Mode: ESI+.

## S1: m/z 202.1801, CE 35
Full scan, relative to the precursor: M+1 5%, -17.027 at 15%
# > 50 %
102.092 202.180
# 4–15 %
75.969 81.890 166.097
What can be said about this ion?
The ion is C11H24NO2+. Retention time: 376 s.
Annotated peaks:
202.180: C11H24NO2+ (precursor)
102.092: C5H12NO+
Candidates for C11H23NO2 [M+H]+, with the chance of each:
4-Hydroxy-1-(2-hydroxyethyl)-2,2,6,6-tetramethylpiperidine, CC1(C)CC(O)CC(C)(C)N1CCO (14%)
none of these (86%)

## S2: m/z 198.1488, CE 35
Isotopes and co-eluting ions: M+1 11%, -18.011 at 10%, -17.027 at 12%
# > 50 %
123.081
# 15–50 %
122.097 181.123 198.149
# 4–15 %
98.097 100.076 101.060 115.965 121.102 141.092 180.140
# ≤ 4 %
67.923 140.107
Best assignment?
The ion is C11H20NO2+. Retention time: 375 s.
Annotated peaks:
198.149: C11H20NO2+ (precursor)
181.123: C11H17O2+
180.140: C11H18NO+
141.092: C8H13O2+
123.081: C8H11O+
122.097: C8H12N+
121.102: C9H13+
101.060: C5H9O2+
100.076: C5H10NO+
98.097: C6H12N+

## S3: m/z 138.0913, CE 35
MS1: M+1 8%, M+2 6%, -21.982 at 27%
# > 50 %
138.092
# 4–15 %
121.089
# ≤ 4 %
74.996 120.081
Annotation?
The ion is C8H12NO+. Retention time: 355 s.
Annotated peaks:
138.092: C8H12NO+ (precursor)
120.081: C8H10N+
Candidates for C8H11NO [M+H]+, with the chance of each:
N-methyl-N-(2-methylphenyl)hydroxylamine, Cc1ccccc1N(C)O (6%)
N-(2,6-dimethylphenyl)hydroxylamine, Cc1cccc(C)c1NO (5%)
C=C1CC[N+]2([O-])CCC=C12 (in silico) (3%)
none of these (86%)

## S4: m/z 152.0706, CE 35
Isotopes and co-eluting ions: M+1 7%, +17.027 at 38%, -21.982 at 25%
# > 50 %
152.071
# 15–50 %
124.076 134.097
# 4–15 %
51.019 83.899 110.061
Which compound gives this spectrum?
The ion is C8H10NO2+. Retention time: 360 s.
Annotated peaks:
152.071: C8H10NO2+ (precursor)
124.076: C7H10NO+
110.061: C6H8NO+
Candidates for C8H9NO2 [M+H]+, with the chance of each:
4,5-dihydro-2H-isoindole-1,3-diol, Oc1[nH]c(O)c2c1C=CCC2 (12%)
3-hydroxy-2,5-dimethylpyridine-4-carbaldehyde, Cc1cnc(C)c(O)c1C=O (4%)
(2,4-dimethyl-3-pyridinyl) formate, Cc1ccnc(C)c1OC=O (4%)
none of these (80%)

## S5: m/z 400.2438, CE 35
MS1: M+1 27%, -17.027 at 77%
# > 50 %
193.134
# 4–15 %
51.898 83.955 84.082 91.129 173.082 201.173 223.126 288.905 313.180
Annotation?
No annotation. Retention time: 369 s.

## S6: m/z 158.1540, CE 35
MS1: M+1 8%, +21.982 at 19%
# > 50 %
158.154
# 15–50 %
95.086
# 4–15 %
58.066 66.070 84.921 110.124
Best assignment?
The ion is C9H20NO+. Retention time: 367 s.
Annotated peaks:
158.154: C9H20NO+ (precursor)
95.086: C7H11+
58.066: C3H8N+
Candidates, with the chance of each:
1-(1,1-dimethylpiperidin-1-ium-2-yl)ethanol, CC(O)C1CCCC[N+]1(C)C as [M]+ (14%)
2,2,6,6-Tetramethyl-4-piperidinol, CC1(C)CC(O)CC(C)(C)N1 as [M+H]+ (7%)
1-(1,1-dimethylpiperidin-1-ium-4-yl)ethanol, CC(O)C1CC[N+](C)(C)CC1 as [M]+ (5%)
2-[(dimethylamino)methyl]cyclohexan-1-ol, CN(C)CC1CCCCC1O as [M+H]+ (4%)
none of these (70%)

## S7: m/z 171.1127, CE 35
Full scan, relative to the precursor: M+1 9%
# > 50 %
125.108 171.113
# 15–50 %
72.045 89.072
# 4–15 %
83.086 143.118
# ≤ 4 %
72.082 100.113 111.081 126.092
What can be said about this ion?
C8H15N2O2+; most likely C8H14N2O2 as [M+H]+. No structure assigned. Likely class: Carboxylic acids and derivatives. Retention time: 361 s.
Annotated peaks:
171.113: C8H15N2O2+ (precursor)
143.118: C7H15N2O+
125.108: C7H13N2+
89.072: C3H9N2O+
83.086: C6H11+
72.045: C3H6NO+

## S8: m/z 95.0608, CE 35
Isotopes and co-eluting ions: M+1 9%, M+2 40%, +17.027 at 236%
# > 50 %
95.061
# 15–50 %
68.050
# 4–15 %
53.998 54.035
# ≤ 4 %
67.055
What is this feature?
C5H7N2+; most likely C5H6N2 as [M+H]+. No structure assigned. Retention time: 364 s.
Annotated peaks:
95.061: C5H7N2+ (precursor)
68.050: C4H6N+
54.035: C3H4N+
Candidates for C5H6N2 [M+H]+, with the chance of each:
Glutaronitrile, N#CCCCC#N (7%)
2-methylpyrazine, Cc1cnccn1 (7%)
none of these (86%)

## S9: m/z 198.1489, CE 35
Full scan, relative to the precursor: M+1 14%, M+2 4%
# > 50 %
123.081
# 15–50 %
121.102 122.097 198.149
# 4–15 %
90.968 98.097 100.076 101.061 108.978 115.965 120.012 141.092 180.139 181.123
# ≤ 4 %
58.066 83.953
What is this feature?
The ion is C11H20NO2+. Retention time: 352 s.
Annotated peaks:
198.149: C11H20NO2+ (precursor)
181.123: C11H17O2+
180.139: C11H18NO+
141.092: C8H13O2+
123.081: C8H11O+
122.097: C8H12N+
121.102: C9H13+
101.061: C5H9O2+
100.076: C5H10NO+
98.097: C6H12N+

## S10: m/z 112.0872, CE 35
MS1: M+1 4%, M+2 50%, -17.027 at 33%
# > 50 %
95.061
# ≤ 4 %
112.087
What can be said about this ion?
[M+H]+ of C5H9N3: Histamine, NCCc1c[nH]cn1, or an isomer much like it. Retention time: 380 s.
Annotated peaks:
112.087: C5H10N3+ (precursor)
95.061: C5H7N2+
Candidates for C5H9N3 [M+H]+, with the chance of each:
Histamine, NCCc1c[nH]cn1 (48%)
none of these (52%)

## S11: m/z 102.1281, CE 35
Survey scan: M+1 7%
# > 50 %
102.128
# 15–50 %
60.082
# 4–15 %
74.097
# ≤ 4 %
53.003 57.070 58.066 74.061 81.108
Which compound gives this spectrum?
The ion is C6H16N+. Retention time: 375 s.
Annotated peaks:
102.128: C6H16N+ (precursor)
74.097: C4H12N+
60.082: C3H10N+
58.066: C3H8N+
57.070: C4H9+

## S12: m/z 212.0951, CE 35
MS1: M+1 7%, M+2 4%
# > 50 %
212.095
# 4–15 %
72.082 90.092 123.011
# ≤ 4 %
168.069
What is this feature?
The ion is C7H18NO4S+. Retention time: 373 s.
Annotated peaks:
212.095: C7H18NO4S+ (precursor)
168.069: C5H14NO3S+
123.011: C3H7O3S+
90.092: C4H12NO+
72.082: C4H10N+
Candidates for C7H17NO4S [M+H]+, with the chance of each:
C[N+](C)(CCO)CCCS(=O)(=O)[O-] (30%)
none of these (70%)

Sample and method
Source: Mus musculus
Instrument: Thermo Q Exactive Orbitrap
Run details: material: primary NK cells from spleen; treatment: IL-2 and IL-15 stimulation
Data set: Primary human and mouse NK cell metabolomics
